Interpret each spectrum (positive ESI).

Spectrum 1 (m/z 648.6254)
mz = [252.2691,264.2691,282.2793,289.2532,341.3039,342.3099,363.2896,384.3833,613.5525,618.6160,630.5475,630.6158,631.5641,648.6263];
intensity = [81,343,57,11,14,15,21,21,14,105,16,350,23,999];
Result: Level 3: Cer 18:1;O2/24:1 | C42H81NO3 | [M+H]+. Observed at 8.3 min.
Peak assignments: 648.6263: C42H82NO3+ precursor; 630.6158: C42H80NO2+; 618.6160: C41H80NO2+; 384.3833: C24H50NO2+; 341.3039: C21H41O3+; 282.2793: C18H36NO+; 264.2691: C18H34N+; 252.2691: C17H34N+

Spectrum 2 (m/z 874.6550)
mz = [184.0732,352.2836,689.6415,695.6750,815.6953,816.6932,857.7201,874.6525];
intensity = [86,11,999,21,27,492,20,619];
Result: Fragments are those of a phosphatidylserine. Mass fits PS 42:1, C48H92NO10P, as [M+H]+. Observed at 8.4 min.
Peak assignments: 874.6525: C48H93NO10P+ precursor; 689.6415: C45H85O4+

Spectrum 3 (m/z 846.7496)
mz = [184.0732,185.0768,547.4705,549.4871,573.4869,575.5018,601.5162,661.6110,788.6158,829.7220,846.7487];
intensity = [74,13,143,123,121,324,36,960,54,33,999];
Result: [M+NH4]+ of TG 50:3, C53H96O6 (rule-based lipid annotation). Observed at 14.2 min.
Peak assignments: 846.7487: C53H100NO6+ precursor; 661.6110: C43H81O4+; 575.5018: C37H67O4+; 573.4869: C37H65O4+; 549.4871: C35H65O4+; 547.4705: C35H63O4+

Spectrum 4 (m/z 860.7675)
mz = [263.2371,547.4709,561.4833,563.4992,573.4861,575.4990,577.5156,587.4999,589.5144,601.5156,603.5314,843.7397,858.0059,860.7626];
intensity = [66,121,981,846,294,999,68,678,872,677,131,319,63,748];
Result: Level 3: TG 51:3 | C54H98O6 | [M+NH4]+. Observed at 10.3 min.
Peak assignments: 860.7626: C54H102NO6+ precursor; 573.4861: C37H65O4+; 547.4709: C35H63O4+; 263.2371: C18H31O+

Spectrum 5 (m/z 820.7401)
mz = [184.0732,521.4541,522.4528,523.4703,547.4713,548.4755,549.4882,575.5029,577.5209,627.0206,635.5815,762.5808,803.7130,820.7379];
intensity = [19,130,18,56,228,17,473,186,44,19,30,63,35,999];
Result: Level 3: TG 48:2 | C51H94O6 | [M+NH4]+. Observed at 11.5 min.
Peak assignments: 820.7379: C51H98NO6+ precursor; 803.7130: C51H95O6+; 577.5209: C37H69O4+; 575.5029: C37H67O4+; 549.4882: C35H65O4+; 547.4713: C35H63O4+; 523.4703: C33H63O4+; 521.4541: C33H61O4+

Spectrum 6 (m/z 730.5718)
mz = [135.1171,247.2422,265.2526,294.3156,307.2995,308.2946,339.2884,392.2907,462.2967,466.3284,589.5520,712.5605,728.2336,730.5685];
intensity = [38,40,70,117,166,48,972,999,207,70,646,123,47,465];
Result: Likely formula C41H80NO7P ([M+H]+, ion C41H81NO7P+). Estimated probability 0.98. Observed at 7.8 min.
Peak assignments: 730.5685: C41H81NO7P+ precursor; 466.3284: C23H49NO6P+; 462.2967: C23H45NO6P+; 392.2907: C20H43NO4P+; 339.2884: C21H39O3+; 308.2946: C20H38NO+; 307.2995: C21H39O+; 294.3156: C20H40N+; 265.2526: C18H33O+

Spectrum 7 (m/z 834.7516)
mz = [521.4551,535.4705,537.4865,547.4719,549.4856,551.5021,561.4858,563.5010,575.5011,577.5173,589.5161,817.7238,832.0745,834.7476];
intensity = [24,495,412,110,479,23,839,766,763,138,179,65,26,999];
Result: [M+NH4]+ of TG 49:2, C52H96O6 (rule-based lipid annotation). Observed at 10.3 min.
Peak assignments: 834.7476: C52H100NO6+ precursor; 577.5173: C37H69O4+; 575.5011: C37H67O4+; 563.5010: C36H67O4+; 561.4858: C36H65O4+; 549.4856: C35H65O4+; 547.4719: C35H63O4+; 537.4865: C34H65O4+; 535.4705: C34H63O4+

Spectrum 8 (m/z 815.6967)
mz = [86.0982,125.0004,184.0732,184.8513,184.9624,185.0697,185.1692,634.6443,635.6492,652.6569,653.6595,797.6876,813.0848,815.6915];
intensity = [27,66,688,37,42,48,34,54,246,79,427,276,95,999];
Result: sphingomyelin; SM 42:1;O2; C47H95N2O6P; [M+H]+. Observed at 8.5 min.
Peak assignments: 797.6876: C47H94N2O5P+; 185.0697: C4H14N2O4P+; 184.0732: C5H15NO4P+; 125.0004: C2H6O4P+

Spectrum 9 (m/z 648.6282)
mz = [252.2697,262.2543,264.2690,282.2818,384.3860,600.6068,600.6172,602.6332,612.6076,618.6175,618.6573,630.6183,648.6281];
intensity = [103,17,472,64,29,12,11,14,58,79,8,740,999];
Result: Fragments are those of a ceramide. Mass fits Cer 18:1;O2/24:1, C42H81NO3, as [M+H]+. Double-bond positions are not determined. Observed at 10.0 min.
Peak assignments: 648.6281: C42H82NO3+ precursor; 630.6183: C42H80NO2+; 618.6175: C41H80NO2+; 612.6076: C42H78NO+; 264.2690: C18H34N+; 252.2697: C17H34N+

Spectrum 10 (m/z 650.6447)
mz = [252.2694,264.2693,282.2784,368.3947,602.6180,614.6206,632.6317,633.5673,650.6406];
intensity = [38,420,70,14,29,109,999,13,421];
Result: Lipid: Cer 18:1;O2/24:0 (C42H83NO3, [M+H]+). Observed at 8.5 min.
Peak assignments: 650.6406: C42H84NO3+ precursor; 632.6317: C42H82NO2+; 282.2784: C18H36NO+; 264.2693: C18H34N+

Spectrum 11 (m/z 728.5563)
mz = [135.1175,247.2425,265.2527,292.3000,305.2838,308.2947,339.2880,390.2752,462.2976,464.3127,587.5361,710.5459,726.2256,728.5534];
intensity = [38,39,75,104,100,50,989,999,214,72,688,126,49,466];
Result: Likely formula C41H78NO7P ([M+H]+, ion C41H79NO7P+). Estimated probability 0.96. Observed at 7.3 min.
Peak assignments: 728.5534: C41H79NO7P+ precursor; 710.5459: C41H77NO6P+; 464.3127: C23H47NO6P+; 462.2976: C23H45NO6P+; 390.2752: C20H41NO4P+; 339.2880: C21H39O3+; 308.2947: C20H38NO+; 305.2838: C21H37O+; 292.3000: C20H38N+; 265.2527: C18H33O+

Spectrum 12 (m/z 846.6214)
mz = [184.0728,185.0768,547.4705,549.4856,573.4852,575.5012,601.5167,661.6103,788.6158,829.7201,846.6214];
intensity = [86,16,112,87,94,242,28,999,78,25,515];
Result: PS 40:1, C46H88NO10P, [M+H]+; phosphatidylserine by its class-specific fragments. Only the total of carbons and double bonds is known. Observed at 13.8 min.
Peak assignments: 846.6214: C46H89NO10P+ precursor; 788.6158: C44H87NO8P+; 661.6103: C43H81O4+; 575.5012: C37H67O4+; 573.4852: C37H65O4+; 549.4856: C35H65O4+; 547.4705: C35H63O4+

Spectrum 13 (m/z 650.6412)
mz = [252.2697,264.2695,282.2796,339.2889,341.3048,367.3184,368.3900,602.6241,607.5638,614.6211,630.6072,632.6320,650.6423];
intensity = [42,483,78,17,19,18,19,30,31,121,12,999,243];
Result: Lipid: Cer 18:1;O2/24:0 (C42H83NO3, [M+H]+). Observed at 9.0 min.
Peak assignments: 650.6423: C42H84NO3+ precursor; 632.6320: C42H82NO2+; 614.6211: C42H80NO+; 282.2796: C18H36NO+; 264.2695: C18H34N+; 252.2697: C17H34N+

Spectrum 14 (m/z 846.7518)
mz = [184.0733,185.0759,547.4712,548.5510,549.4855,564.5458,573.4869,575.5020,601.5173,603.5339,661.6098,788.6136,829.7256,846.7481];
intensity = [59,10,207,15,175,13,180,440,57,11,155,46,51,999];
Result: [M+NH4]+ of TG 50:3, C53H96O6 (rule-based lipid annotation). Observed at 11.0 min.
Peak assignments: 846.7481: C53H100NO6+ precursor; 829.7256: C53H97O6+; 601.5173: C39H69O4+; 575.5020: C37H67O4+; 573.4869: C37H65O4+; 549.4855: C35H65O4+; 547.4712: C35H63O4+

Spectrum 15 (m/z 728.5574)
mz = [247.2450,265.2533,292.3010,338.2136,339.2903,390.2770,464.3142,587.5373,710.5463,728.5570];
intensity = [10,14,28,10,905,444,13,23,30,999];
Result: Likely formula C41H78NO7P ([M+H]+, ion C41H79NO7P+). Likely class: Glycerophospholipids. Estimated probability 1.00. Observed at 10.8 min.
Peak assignments: 728.5570: C41H79NO7P+ precursor; 390.2770: C20H41NO4P+; 339.2903: C21H39O3+

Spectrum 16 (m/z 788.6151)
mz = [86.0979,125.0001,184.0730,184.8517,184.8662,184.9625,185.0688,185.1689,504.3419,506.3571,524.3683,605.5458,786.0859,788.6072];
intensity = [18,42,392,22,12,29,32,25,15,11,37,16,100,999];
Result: Level 3: PC 36:1 | C44H86NO8P | [M+H]+. Observed at 7.4 min.
Peak assignments: 184.0730: C5H15NO4P+; 125.0001: C2H6O4P+

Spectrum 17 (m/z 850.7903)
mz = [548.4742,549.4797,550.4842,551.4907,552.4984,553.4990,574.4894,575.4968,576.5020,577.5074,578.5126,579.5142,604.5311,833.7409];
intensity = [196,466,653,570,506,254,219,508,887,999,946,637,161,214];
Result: Unassigned. Observed at 10.2 min.

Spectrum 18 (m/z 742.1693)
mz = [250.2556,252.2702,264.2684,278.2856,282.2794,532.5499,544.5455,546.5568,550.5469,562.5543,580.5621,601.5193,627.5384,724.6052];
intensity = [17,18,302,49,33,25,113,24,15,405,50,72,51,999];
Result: Unassigned. Observed at 7.1 min.

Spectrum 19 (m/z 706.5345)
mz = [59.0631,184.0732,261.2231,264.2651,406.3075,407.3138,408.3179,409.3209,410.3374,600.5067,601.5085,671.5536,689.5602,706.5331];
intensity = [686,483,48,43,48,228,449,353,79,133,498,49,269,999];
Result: Lipid: PC 30:0 (C38H76NO8P, [M+H]+). Observed at 8.3 min.
Peak assignments: 706.5331: C38H77NO8P+ precursor; 409.3209: C24H43NO4+•; 406.3075: C21H45NO4P+; 261.2231: C18H29O+; 184.0732: C5H15NO4P+

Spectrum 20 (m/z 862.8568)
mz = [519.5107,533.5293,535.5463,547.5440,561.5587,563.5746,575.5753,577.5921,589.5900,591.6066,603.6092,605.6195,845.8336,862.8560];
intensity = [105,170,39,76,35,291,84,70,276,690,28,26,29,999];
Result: No annotation. Observed at 11.7 min.

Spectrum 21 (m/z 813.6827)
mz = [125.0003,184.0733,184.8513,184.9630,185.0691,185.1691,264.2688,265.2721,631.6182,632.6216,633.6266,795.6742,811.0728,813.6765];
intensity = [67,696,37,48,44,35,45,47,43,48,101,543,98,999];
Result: Level 3: SM 42:2;O2 | C47H93N2O6P | [M+H]+. Observed at 7.9 min.
Peak assignments: 813.6765: C47H94N2O6P+ precursor; 795.6742: C47H92N2O5P+; 633.6266: C41H81N2O2+; 264.2688: C18H34N+; 185.0691: C4H14N2O4P+; 184.0733: C5H15NO4P+; 125.0003: C2H6O4P+

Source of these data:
Sample origin: Mus musculus
This injection: time: 36 weeks of age; strain: BKS (C57BLKS/J); treatment: control diet; method: QTOF positive mode; genotype: db/+ heterozygote; material: sciatic nerve
Title: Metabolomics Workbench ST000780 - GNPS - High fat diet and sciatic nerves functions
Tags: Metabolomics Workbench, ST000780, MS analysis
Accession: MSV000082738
